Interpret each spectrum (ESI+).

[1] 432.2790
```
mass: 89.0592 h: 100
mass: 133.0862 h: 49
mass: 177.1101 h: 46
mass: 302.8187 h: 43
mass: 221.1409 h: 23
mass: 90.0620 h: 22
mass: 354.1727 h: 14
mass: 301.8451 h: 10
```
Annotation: Ion formula C18H42NO10+; adduct and structure open. Class: Organooxygen compounds. Confidence 0.91. RT = 141 s.
Annotated peaks: 89.0592 = C4H9O2+; 133.0862 = C6H13O3+; 221.1409 = C13H19NO2+•

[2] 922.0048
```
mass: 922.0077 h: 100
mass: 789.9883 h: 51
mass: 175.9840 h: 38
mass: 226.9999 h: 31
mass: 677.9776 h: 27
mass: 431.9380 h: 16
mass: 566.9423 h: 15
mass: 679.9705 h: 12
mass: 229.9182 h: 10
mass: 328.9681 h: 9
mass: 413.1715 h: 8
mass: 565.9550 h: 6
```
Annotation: Unassigned. RT = 144 s

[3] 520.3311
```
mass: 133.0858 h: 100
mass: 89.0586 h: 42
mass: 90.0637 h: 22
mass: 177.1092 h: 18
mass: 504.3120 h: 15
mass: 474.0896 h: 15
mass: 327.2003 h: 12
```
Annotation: C22H46O12, seen as [M+NH4]+; assigned to undecaethylene glycol, OCCOCCOCCOCCOCCOCCOCCOCCOCCOCCOCCO. Confidence 0.91. RT = 144 s.
Candidates for C22H46O12 [M+NH4]+, with the chance of each: undecaethylene glycol, OCCOCCOCCOCCOCCOCCOCCOCCOCCOCCOCCO (0.91); something else (0.09)
Annotated peaks: 89.0586 = C4H9O2+ from *CCOCCO; 133.0858 = C6H13O3+ from *CCOCCOCCO; 327.2003 = C14H31O8+ from *OCCOCCOCCOCCOCCOCCOCCO

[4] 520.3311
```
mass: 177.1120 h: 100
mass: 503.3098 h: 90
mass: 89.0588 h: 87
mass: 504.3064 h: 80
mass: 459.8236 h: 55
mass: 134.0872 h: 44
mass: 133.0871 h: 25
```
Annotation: Unknown. RT = 145 s

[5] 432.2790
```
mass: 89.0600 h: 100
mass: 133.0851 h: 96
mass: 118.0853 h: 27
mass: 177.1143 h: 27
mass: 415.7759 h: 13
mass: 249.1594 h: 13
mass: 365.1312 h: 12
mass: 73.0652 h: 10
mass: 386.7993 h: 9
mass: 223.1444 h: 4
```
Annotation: Ion formula C18H42NO10+; adduct and structure open. Confidence 1.00. RT = 160 s.
Annotated peaks: 73.0652 = C4H9O+; 89.0600 = C4H9O2+; 133.0851 = C6H13O3+; 177.1143 = C11H15NO+•

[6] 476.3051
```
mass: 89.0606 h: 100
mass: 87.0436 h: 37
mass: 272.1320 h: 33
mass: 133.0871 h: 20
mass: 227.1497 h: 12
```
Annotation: Ion formula C20H46NO11+; adduct and structure open. Confidence 0.96. RT = 174 s.
Annotated peaks: 87.0436 = C4H7O2+; 89.0606 = C4H9O2+; 272.1320 = C9H22NO8+

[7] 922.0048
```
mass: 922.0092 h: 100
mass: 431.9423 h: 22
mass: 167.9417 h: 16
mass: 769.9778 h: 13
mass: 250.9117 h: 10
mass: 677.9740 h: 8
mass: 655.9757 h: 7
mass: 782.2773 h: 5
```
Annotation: No confident match or formula. RT = 178 s

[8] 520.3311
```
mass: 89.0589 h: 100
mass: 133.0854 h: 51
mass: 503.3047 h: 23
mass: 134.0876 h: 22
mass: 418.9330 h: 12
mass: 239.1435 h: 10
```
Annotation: C22H46O12, seen as [M+NH4]+; assigned to undecaethylene glycol, OCCOCCOCCOCCOCCOCCOCCOCCOCCOCCOCCO. Confidence 0.92. RT = 182 s.
Candidates for C22H46O12 [M+NH4]+, with the chance of each: undecaethylene glycol, OCCOCCOCCOCCOCCOCCOCCOCCOCCOCCOCCO (0.92); something else (0.08)
Annotated peaks: 89.0589 = C4H9O2+ from *CCOCCO; 133.0854 = C6H13O3+ from *CCOCCOCCO; 239.1435 = C17H19O+; 503.3047 = C22H47O12+ loss of NH3

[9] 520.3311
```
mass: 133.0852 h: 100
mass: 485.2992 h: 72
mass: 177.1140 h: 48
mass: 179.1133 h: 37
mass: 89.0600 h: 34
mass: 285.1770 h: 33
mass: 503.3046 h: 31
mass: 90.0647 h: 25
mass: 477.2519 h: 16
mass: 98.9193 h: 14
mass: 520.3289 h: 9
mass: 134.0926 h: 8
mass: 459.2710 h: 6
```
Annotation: Ion formula C22H50NO12+; adduct and structure open. Confidence 0.91. RT = 182 s.
Annotated peaks: 89.0600 = C4H9O2+; 133.0852 = C6H13O3+; 177.1140 = C11H15NO+•; 503.3046 = C22H47O12+ loss of NH3; 520.3289 = C22H50NO12+ precursor

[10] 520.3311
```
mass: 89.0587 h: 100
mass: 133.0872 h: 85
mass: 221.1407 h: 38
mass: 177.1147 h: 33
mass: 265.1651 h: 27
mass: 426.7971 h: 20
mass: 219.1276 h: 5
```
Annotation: Ion formula C22H50NO12+; adduct and structure open. Class: Organooxygen compounds. Confidence 0.98. RT = 185 s.
Annotated peaks: 89.0587 = C4H9O2+; 177.1147 = C11H15NO+•; 221.1407 = C13H19NO2+•; 265.1651 = C12H25O6+

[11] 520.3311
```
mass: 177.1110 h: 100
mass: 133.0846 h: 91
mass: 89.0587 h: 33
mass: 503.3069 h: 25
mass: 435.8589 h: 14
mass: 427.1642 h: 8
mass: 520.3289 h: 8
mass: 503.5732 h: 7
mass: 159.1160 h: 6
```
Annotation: C22H46O12, seen as [M+NH4]+; assigned to undecaethylene glycol, OCCOCCOCCOCCOCCOCCOCCOCCOCCOCCOCCO. Confidence 0.94. RT = 189 s.
Candidates for C22H46O12 [M+NH4]+, with the chance of each: undecaethylene glycol, OCCOCCOCCOCCOCCOCCOCCOCCOCCOCCOCCO (0.94); something else (0.06)
Annotated peaks: 89.0587 = C4H9O2+ from *CCOCCO; 159.1160 = C12H15+; 177.1110 = C8H17O4+ from *CCOCCOCCOCCO; 503.3069 = C22H47O12+ loss of NH3; 520.3289 = C22H50NO12+ precursor

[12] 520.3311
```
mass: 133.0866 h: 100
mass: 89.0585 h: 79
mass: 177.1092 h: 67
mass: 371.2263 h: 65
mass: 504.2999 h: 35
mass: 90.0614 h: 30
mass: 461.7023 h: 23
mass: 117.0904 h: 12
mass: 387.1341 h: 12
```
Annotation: Ion formula C22H50NO12+; adduct and structure open. Confidence 0.96. RT = 190 s.
Annotated peaks: 117.0904 = C6H13O2+; 133.0866 = C6H13O3+; 371.2263 = C16H35O9+; 504.2999 = C21H46NO12+ loss of CH4

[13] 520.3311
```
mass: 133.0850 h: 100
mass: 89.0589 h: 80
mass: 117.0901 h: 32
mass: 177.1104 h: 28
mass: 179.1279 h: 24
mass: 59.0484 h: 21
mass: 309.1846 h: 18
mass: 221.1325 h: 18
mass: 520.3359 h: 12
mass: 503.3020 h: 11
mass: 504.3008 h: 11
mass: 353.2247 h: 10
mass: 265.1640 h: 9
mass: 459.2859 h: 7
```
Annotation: C22H46O12, seen as [M+NH4]+; assigned to undecaethylene glycol, OCCOCCOCCOCCOCCOCCOCCOCCOCCOCCOCCO. Confidence 0.91. RT = 197 s.
Candidates for C22H46O12 [M+NH4]+, with the chance of each: undecaethylene glycol, OCCOCCOCCOCCOCCOCCOCCOCCOCCOCCOCCO (0.91); something else (0.09)
Annotated peaks: 59.0484 = C3H7O+; 89.0589 = C4H9O2+ from *CCOCCO; 117.0901 = C6H13O2+; 133.0850 = C6H13O3+ from *CCOCCOCCO; 179.1279 = C8H19O4+ from *CCOCCOCCOCCO; 221.1325 = C17H17+; 265.1640 = C12H25O6+ from *CCOCCOCCOCCOCCOCCO; 504.3008 = C21H46NO12+ loss of CH4; 520.3359 = C22H50NO12+ precursor

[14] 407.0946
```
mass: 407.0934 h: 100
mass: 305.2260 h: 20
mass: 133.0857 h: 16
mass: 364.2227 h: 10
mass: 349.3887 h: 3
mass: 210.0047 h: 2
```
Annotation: Not annotated. RT = 200 s

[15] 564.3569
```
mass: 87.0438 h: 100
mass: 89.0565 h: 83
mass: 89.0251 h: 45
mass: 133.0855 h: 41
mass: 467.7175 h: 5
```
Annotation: Ion formula C24H54NO13+; adduct and structure open. Class: Organooxygen compounds. Confidence 0.99. RT = 213 s.
Annotated peaks: 87.0438 = C4H7O2+; 133.0855 = C6H13O3+

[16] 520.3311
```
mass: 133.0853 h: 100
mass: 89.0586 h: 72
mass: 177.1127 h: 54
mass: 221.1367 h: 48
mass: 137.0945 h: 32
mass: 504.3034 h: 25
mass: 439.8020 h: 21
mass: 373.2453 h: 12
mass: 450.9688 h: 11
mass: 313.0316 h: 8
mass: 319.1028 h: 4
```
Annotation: Ion formula C22H50NO12+; adduct and structure open. Confidence 1.00. RT = 219 s.
Annotated peaks: 89.0586 = C4H9O2+; 133.0853 = C6H13O3+; 177.1127 = C8H17O4+; 221.1367 = C10H21O5+; 504.3034 = C21H46NO12+ loss of CH4

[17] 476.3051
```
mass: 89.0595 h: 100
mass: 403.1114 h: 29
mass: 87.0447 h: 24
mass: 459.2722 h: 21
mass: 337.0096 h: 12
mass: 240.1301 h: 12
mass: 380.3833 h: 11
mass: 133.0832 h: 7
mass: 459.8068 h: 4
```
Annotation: C20H42O11, seen as [M+NH4]+; assigned to decaethylene glycol, OCCOCCOCCOCCOCCOCCOCCOCCOCCOCCO. Confidence 0.90. RT = 222 s.
Candidates for C20H42O11 [M+NH4]+, with the chance of each: decaethylene glycol, OCCOCCOCCOCCOCCOCCOCCOCCOCCOCCO (0.90); something else (0.10)
Annotated peaks: 87.0447 = C4H7O2+; 89.0595 = C4H9O2+ from *CCOCCO

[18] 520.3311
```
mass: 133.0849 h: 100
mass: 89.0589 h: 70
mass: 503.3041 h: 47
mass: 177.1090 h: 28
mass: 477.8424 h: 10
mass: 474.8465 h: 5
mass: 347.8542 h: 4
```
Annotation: C22H46O12, seen as [M+NH4]+; assigned to undecaethylene glycol, OCCOCCOCCOCCOCCOCCOCCOCCOCCOCCOCCO. Confidence 0.93. RT = 225 s.
Candidates for C22H46O12 [M+NH4]+, with the chance of each: undecaethylene glycol, OCCOCCOCCOCCOCCOCCOCCOCCOCCOCCOCCO (0.93); something else (0.07)
Annotated peaks: 89.0589 = C4H9O2+ from *CCOCCO; 133.0849 = C6H13O3+ from *CCOCCOCCO; 503.3041 = C22H47O12+ loss of NH3

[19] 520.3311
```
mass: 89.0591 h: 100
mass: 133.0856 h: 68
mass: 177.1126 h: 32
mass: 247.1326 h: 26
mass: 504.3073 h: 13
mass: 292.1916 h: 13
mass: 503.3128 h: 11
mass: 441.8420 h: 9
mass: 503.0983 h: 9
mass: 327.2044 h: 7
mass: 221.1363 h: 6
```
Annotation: Level 3: C22H46O12 | [M+NH4]+ | undecaethylene glycol or isomer | C(COCCOCCOCCO)OCCOCCOCCOCCOCCOCCOCCO. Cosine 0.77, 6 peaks. RT = 230 s.
Annotated peaks: 89.0591 = C4H9O2+; 133.0856 = C6H13O3+; 177.1126 = C8H17O4+

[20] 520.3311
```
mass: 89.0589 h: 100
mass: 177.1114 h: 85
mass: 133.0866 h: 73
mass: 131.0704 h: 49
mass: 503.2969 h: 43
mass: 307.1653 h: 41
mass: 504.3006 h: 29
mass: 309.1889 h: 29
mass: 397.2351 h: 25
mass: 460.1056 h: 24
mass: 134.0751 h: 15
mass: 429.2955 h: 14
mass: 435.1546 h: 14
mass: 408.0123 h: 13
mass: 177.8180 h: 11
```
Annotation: Ion formula C22H50NO12+; adduct and structure open. Confidence 0.94. RT = 235 s.
Annotated peaks: 89.0589 = C4H9O2+; 131.0704 = C6H11O3+; 133.0866 = C6H13O3+; 177.1114 = C8H17O4+; 504.3006 = C21H46NO12+ loss of CH4

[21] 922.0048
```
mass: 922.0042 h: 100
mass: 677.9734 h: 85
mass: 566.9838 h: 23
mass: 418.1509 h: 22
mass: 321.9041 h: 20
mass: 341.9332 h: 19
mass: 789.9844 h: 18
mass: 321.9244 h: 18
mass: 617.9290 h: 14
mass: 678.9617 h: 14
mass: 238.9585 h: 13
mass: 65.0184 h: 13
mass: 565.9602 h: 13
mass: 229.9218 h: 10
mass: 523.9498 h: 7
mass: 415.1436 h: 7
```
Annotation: No confident match or formula. RT = 249 s

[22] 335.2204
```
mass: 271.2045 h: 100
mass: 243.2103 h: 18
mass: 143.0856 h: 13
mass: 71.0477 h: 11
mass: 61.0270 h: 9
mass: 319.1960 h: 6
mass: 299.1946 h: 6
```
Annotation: Ion formula C20H31O4+; adduct and structure open. Confidence 0.98. RT = 252 s.
Annotated peaks: 143.0856 = C11H11+; 243.2103 = C18H27+ loss of C2H4O4; 271.2045 = C19H27O+ loss of CH2O2 + H2O

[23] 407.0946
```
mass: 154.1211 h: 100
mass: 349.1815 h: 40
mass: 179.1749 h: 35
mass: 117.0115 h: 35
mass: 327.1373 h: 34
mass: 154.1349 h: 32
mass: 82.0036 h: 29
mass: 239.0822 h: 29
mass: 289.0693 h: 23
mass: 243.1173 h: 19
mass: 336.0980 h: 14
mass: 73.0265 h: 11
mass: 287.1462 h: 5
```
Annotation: No annotation. RT = 269 s

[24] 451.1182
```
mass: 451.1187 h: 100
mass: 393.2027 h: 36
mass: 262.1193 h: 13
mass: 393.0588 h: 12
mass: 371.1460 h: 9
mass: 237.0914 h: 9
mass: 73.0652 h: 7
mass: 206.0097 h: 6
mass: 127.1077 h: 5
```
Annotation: No annotation. RT = 270 s

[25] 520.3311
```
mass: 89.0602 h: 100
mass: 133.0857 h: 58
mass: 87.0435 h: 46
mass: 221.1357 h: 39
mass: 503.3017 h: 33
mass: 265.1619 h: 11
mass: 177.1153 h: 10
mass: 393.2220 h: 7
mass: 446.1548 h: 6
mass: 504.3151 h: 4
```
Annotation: C22H46O12, seen as [M+NH4]+; assigned to undecaethylene glycol, OCCOCCOCCOCCOCCOCCOCCOCCOCCOCCOCCO. Confidence 0.93. RT = 293 s.
Candidates for C22H46O12 [M+NH4]+, with the chance of each: undecaethylene glycol, OCCOCCOCCOCCOCCOCCOCCOCCOCCOCCOCCO (0.93); something else (0.07)
Annotated peaks: 87.0435 = C4H7O2+; 89.0602 = C4H9O2+ from *CCOCCO; 133.0857 = C6H13O3+ from *CCOCCOCCO

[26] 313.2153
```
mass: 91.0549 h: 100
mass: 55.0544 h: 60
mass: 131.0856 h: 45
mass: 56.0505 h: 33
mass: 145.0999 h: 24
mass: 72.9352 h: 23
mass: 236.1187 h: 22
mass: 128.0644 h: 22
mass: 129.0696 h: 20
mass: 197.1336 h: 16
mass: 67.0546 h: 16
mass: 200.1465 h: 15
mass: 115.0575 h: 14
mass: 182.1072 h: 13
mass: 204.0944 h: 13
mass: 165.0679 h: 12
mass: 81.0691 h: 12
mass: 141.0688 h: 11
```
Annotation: Ion formula C21H29O2+; adduct and structure open. Confidence 0.93. RT = 293 s.
Annotated peaks: 55.0544 = C4H7+; 67.0546 = C5H7+; 81.0691 = C6H9+; 91.0549 = C7H7+; 129.0696 = C10H9+; 131.0856 = C10H11+; 141.0688 = C11H9+

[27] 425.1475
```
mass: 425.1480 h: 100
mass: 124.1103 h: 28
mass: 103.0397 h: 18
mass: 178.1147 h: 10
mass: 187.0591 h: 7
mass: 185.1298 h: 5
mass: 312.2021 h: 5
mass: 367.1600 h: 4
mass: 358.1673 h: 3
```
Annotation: Unassigned. RT = 294 s

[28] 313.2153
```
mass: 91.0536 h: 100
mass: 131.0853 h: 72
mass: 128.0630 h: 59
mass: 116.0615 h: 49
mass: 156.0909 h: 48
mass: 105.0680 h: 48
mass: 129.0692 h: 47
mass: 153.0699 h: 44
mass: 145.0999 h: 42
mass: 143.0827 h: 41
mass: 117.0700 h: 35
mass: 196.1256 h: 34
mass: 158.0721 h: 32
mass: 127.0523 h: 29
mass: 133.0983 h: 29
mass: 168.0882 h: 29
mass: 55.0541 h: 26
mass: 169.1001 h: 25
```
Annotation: Ion formula C21H29O2+; adduct and structure open. Confidence 0.96. RT = 310 s.
Candidates for C21H28O2 [M+H]+, with the chance of each: C#CC1CC2(C)C(=CCC3C4CCC(=O)C4(C)CCC32)CC1O (0.09); C#CC1C2=CCC3C4CCC(=O)C4(C)CCC3C2(C)CCC1O (0.05); something else (0.86)
Annotated peaks: 55.0541 = C4H7+; 91.0536 = C7H7+; 116.0615 = C9H8+•; 117.0700 = C9H9+; 129.0692 = C10H9+; 131.0853 = C10H11+; 153.0699 = C12H9+; 158.0721 = C11H10O+•; 169.1001 = C13H13+; 196.1256 = C15H16+•

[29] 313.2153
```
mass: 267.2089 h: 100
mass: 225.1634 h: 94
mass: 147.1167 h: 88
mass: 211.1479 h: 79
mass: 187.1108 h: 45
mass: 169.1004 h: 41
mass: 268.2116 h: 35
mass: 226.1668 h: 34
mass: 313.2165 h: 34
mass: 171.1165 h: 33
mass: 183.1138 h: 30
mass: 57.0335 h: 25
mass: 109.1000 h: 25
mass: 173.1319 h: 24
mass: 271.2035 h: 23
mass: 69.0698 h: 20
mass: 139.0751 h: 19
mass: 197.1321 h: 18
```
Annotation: Ion formula C21H29O2+; adduct and structure open. Confidence 1.00. RT = 325 s.
Annotated peaks: 57.0335 = C3H5O+; 69.0698 = C5H9+; 139.0751 = C8H11O2+; 147.1167 = C11H15+; 169.1004 = C13H13+; 171.1165 = C13H15+; 173.1319 = C13H17+; 187.1108 = C13H15O+; 197.1321 = C15H17+; 211.1479 = C16H19+; 225.1634 = C17H21+ loss of C4H8O2; 267.2089 = C20H27+ loss of CH2O2; 271.2035 = C19H27O+ loss of C2H2O; 313.2165 = C21H29O2+ precursor

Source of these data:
Organism or sample type: Tolypocladium inflatum
MS platform: 6545 Q-TOF LC/MS
Preparation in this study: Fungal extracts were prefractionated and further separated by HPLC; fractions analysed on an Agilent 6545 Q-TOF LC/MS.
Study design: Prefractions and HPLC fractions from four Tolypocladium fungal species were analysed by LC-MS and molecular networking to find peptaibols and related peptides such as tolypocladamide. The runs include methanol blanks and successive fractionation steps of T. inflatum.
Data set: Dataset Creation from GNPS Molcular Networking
